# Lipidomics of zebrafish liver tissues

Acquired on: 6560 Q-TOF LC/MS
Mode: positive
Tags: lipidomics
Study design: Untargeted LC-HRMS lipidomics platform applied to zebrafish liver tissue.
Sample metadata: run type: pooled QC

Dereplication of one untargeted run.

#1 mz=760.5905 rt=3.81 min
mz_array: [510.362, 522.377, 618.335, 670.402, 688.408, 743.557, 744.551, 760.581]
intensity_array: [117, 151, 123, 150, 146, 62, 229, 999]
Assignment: Not annotated.

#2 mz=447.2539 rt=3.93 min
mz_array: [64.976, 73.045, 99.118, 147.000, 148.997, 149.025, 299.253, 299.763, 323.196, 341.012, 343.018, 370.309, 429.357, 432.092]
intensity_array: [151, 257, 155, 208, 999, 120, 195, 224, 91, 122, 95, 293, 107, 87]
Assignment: Unassigned.

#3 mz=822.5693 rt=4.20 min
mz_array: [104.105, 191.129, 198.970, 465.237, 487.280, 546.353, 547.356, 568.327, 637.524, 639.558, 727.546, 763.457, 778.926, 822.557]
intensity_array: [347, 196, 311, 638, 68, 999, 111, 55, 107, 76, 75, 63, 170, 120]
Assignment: Not annotated.

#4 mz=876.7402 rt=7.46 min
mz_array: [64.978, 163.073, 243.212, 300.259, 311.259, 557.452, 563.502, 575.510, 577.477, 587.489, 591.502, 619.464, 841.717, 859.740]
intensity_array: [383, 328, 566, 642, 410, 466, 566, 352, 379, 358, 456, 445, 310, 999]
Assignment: Not annotated.

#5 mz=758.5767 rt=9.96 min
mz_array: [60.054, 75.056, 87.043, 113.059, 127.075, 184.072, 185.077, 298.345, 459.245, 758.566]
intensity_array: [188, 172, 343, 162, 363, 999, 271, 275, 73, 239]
label: [null, null, null, "C6H9O2+", "C7H11O2+", "C5H15NO4P+", null, "C20H44N+", null, "precursor"]
Assignment: PC 34:2, C42H80NO8P, [M+H]+; phosphatidylcholine by its class-specific fragments.

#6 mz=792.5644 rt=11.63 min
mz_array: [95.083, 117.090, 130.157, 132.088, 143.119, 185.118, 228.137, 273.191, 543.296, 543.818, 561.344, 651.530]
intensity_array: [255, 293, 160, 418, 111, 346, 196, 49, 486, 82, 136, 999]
label: [null, "C6H13O2+", null, null, null, "C10H17O3+", null, null, "C27H46NO8P+•", null, null, null]
Assignment: Fragments are those of a phosphatidylethanolamine. Mass fits PE 40:6, C45H78NO8P, as [M+H]+. Only the total of carbons and double bonds is known.
